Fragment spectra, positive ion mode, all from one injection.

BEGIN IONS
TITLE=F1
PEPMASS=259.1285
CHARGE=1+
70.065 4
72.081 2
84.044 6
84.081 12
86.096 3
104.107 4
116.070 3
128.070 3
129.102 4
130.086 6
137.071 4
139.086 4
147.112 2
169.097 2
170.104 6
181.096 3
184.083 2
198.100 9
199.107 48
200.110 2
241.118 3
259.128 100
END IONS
Likely formula C11H18N2O5 ([M+H]+, ion C11H19N2O5+). Class: Carboxylic acids and derivatives. tR 15 s.
Peaks:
70.065: C4H8N+
72.081: C4H10N+
84.044: C4H6NO+
84.081: C5H10N+
86.096: C5H12N+
104.107: C5H14NO+
116.070: C5H10NO2+
128.070: C6H10NO2+
129.102: C6H13N2O+
130.086: C6H12NO2+
137.071: C7H9N2O+
139.086: C7H11N2O+
147.112: C6H15N2O2+
169.097: C8H13N2O2+ (loss of C3H6O3)
181.096: C9H13N2O2+ (loss of C2H6O3)
198.100: C9H14N2O3+•
199.107: C9H15N2O3+ (loss of C2H4O2)
241.118: C11H17N2O4+ (loss of H2O)
259.128: precursor

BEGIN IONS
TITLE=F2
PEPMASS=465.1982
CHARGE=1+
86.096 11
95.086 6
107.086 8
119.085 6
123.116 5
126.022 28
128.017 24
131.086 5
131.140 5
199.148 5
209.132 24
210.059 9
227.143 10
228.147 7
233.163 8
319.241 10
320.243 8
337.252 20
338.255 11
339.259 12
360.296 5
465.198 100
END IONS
Likely formula C24H30N2O6 ([M+Na]+, ion C24H30N2NaO6+). Class: Cinnamic acids and derivatives. Another ion of the same compound would help confirm this. tR 217 s.
Peaks:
86.096: C5H12N+
95.086: C7H11+
107.086: C8H11+
119.085: C9H11+
123.116: C9H15+
131.086: C10H11+
199.148: C15H19+
209.132: C16H17+
227.143: C16H19O+
233.163: C14H21N2O+
465.198: precursor

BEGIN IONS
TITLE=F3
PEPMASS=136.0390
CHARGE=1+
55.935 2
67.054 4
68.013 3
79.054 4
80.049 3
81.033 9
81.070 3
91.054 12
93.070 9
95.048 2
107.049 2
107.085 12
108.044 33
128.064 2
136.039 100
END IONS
Composition C7H6NO2+; not identified further. tR 216 s.
Peaks:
68.013: C3H2NO+ (loss of C4H4O)
80.049: C5H6N+ (loss of C2O2)
81.033: C5H5O+ (loss of C2HNO)
108.044: C6H6NO+ (loss of CO)
136.039: precursor

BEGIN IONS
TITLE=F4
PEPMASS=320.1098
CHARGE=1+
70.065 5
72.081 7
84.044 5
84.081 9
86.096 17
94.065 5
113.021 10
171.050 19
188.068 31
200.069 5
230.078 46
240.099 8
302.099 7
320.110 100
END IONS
Likely formula C14H19NO6 ([M+Na]+, ion C14H19NNaO6+). Class: Carboxylic acids and derivatives. tR 32 s.
Peaks:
70.065: C4H8N+
72.081: C4H10N+
84.044: C4H6NO+
84.081: C5H10N+
86.096: C5H12N+
94.065: C6H8N+
113.021: C3H6NaO3+
188.068: C9H11NNaO2+
200.069: C10H11NNaO2+
230.078: C11H13NNaO3+ (loss of C3H6O3)
240.099: C13H15NNaO2+ (loss of CH4O4)
302.099: C14H17NNaO5+ (loss of H2O)
320.110: precursor
Chance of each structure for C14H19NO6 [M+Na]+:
O=C(O)C(Cc1ccccc1)NC1OC(CO)C(O)C1O 0.07
O=C(O)C(Cc1ccccc1)NCC(=O)C(O)C(O)CO 0.06
O=CC(NC(Cc1ccccc1)C(=O)O)C(O)C(O)CO (in silico) 0.05
none of these 0.82

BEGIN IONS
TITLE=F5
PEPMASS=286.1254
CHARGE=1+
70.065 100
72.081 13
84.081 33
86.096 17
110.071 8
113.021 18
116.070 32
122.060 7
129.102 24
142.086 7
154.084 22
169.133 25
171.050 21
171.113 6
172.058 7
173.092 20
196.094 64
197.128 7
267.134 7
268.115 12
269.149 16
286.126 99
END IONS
Composition C11H21NNaO6+; not identified further. Another ion of the same compound would help confirm this. tR 25 s.
Peaks:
70.065: C4H8N+
72.081: C4H10N+
84.081: C5H10N+
86.096: C5H12N+
113.021: C3H6NaO3+
116.070: C5H10NO2+
122.060: C7H8NO+
142.086: C7H12NO2+
154.084: C6H13NNaO2+
172.058: C5H11NNaO4+
196.094: C8H15NNaO3+ (loss of C3H6O3)
268.115: C11H19NNaO5+ (loss of H2O)
286.126: precursor

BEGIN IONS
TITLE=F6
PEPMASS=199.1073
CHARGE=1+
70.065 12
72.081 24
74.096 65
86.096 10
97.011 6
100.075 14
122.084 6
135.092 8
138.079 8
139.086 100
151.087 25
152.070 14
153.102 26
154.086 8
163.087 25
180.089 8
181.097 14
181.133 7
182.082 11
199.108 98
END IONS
Likely formula C9H14N2O3 ([M+H]+, ion C9H15N2O3+). tR 36 s.
Peaks:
70.065: C4H8N+
72.081: C4H10N+
74.096: C4H12N+
86.096: C5H12N+
100.075: C5H10NO+ (loss of C4H5NO2)
135.092: C8H11N2+ (loss of CH2O2 + H2O)
139.086: C7H11N2O+ (loss of C2H4O2)
151.087: C8H11N2O+ (loss of CH4O2)
152.070: C8H10NO2+ (loss of CH5NO)
153.102: C8H13N2O+ (loss of CH2O2)
154.086: C8H12NO2+ (loss of CH3NO)
163.087: C9H11N2O+ (loss of 2 H2O)
181.097: C9H13N2O2+ (loss of H2O)
199.108: precursor

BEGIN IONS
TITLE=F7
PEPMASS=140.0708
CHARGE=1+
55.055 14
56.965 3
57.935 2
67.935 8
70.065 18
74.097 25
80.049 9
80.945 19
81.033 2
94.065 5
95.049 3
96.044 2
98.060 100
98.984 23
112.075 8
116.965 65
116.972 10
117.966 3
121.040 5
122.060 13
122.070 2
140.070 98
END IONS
Composition C7H10NO2+; not identified further. tR 34 s.
Peaks:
55.055: C4H7+ (loss of C3H3NO2)
70.065: C4H8N+ (loss of C3H2O2)
80.049: C5H6N+ (loss of C2H4O2)
94.065: C6H8N+ (loss of CH2O2)
98.060: C5H8NO+ (loss of C2H2O)
112.075: C6H10NO+ (loss of CO)
122.060: C7H8NO+ (loss of H2O)
140.070: precursor

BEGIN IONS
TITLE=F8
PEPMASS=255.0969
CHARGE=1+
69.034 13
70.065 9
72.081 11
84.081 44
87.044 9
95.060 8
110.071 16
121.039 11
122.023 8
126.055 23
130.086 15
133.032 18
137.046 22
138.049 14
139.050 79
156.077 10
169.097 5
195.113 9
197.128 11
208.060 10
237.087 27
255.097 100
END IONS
Tentative composition C11H15N2O5+. tR 25 s.
Peaks:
69.034: C4H5O+
70.065: C4H8N+
72.081: C4H10N+
84.081: C5H10N+
87.044: C4H7O2+
95.060: C5H7N2+
121.039: C6H5N2O+
122.023: C6H4NO2+
126.055: C6H8NO2+
130.086: C6H12NO2+
139.050: C6H7N2O2+
169.097: C8H13N2O2+ (loss of C3H2O3)
208.060: C10H10NO4+ (loss of CH5NO)
237.087: C11H13N2O4+ (loss of H2O)
255.097: precursor

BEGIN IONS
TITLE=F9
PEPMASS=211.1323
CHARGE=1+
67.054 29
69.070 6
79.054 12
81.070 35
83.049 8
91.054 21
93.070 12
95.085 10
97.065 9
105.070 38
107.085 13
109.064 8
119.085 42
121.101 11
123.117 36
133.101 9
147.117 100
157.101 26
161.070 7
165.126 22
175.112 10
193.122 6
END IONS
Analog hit: FA 12:2;O2 | [M+H]+ | delta -18.0106 | -H2O. That gives C12H19O3+. Likely change: water lost: an anhydro form, or an in-source dehydration ion of the same compound. The link is tentative. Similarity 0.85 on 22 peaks. tR 300 s.
Peaks:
67.054: C5H7+
69.070: C5H9+
79.054: C6H7+
81.070: C6H9+
83.049: C5H7O+
91.054: C7H7+
93.070: C7H9+
95.085: C7H11+
97.065: C6H9O+
105.070: C8H9+
107.085: C8H11+
109.064: C7H9O+
119.085: C9H11+ (loss of C3H8O3)
121.101: C9H13+ (loss of C3H6O3)
123.117: C9H15+ (loss of C3H4O3)
133.101: C10H13+ (loss of C2H6O3)
147.117: C11H15+ (loss of CH2O2 + H2O)
157.101: C12H13+ (loss of 3 H2O)
165.126: C11H17O+ (loss of CH2O2)
175.112: C12H15O+ (loss of 2 H2O)
193.122: C12H17O2+ (loss of H2O)

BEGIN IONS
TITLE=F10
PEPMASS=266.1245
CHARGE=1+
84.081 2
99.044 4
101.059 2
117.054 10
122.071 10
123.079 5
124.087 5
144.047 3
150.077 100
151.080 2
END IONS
Likely formula C11H15N5O3 ([M+H]+, ion C11H16N5O3+). tR 31 s.
Peaks:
117.054: C5H9O3+
122.071: C6H8N3+
124.087: C6H10N3+
150.077: C6H8N5+
Chance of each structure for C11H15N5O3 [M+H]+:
N6-Methyl-deoxyadenosine, CNc1ncnc2c1ncn2C1CC(O)C(CO)O1 0.22
none of these 0.78

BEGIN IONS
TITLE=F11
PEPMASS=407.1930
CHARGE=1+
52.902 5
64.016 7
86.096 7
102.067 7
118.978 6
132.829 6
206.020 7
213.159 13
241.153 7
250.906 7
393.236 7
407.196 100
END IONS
Not annotated. tR 212 s.

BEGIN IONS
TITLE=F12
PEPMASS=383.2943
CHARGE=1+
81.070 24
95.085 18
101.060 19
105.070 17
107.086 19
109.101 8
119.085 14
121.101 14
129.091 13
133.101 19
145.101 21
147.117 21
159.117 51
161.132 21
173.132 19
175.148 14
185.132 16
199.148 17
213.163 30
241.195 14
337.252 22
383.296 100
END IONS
Likely formula C26H42O4 ([M+H-2H2O]+, ion C26H39O2+). tR 336 s.
Peaks:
81.070: C6H9+
95.085: C7H11+
101.060: C5H9O2+
105.070: C8H9+
107.086: C8H11+
109.101: C8H13+
119.085: C9H11+
121.101: C9H13+
129.091: C7H13O2+
133.101: C10H13+
145.101: C11H13+
147.117: C11H15+
159.117: C12H15+
161.132: C12H17+
173.132: C13H17+
175.148: C13H19+
185.132: C14H17+
199.148: C15H19+
213.163: C16H21+
241.195: C18H25+
337.252: C24H33O+ (loss of C2H6O)
383.296: precursor
Chance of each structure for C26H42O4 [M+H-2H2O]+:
CCOC(=O)CCC(C)C1CCC2C3C(O)CC4=CC(O)CCC4(C)C3CCC12C (in silico) 0.15
none of these 0.85

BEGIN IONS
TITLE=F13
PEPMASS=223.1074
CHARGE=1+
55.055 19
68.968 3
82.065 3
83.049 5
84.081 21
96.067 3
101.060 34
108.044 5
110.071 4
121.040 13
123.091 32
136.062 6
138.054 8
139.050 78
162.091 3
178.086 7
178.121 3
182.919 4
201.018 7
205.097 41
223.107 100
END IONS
Likely formula C11H14N2O3 ([M+H]+, ion C11H15N2O3+). tR 29 s.
Peaks:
55.055: C4H7+
83.049: C5H7O+
84.081: C5H10N+
101.060: C5H9O2+
108.044: C6H6NO+
121.040: C6H5N2O+
123.091: C7H11N2+
138.054: C7H8NO2+ (loss of C4H7NO)
139.050: C6H7N2O2+ (loss of C5H8O)
162.091: C10H12NO+ (loss of CH3NO2)
178.086: C10H12NO2+ (loss of CH3NO)
205.097: C11H13N2O2+ (loss of H2O)
223.107: precursor
Chance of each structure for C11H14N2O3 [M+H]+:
2-(pentanoylamino)pyridine-3-carboxylic acid, CCCCC(=O)Nc1ncccc1C(=O)O 0.27
none of these 0.73

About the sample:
Organism: Mus musculus
Mass spectrometer: Q Exactive
Preparation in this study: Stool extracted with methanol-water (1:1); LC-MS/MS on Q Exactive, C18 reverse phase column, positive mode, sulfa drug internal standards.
Sample: sleep: ad libitum; method: C18 reverse phase, positive mode, Q Exactive; latitude and longitude as deposited: 42.06 N, 87.67 W; treatment: BBS (control); material: stool; time: necropsy; extract: methanol-water (1:1); strain: C57BL/6N
Dataset: ONR Primary - Stool
Repository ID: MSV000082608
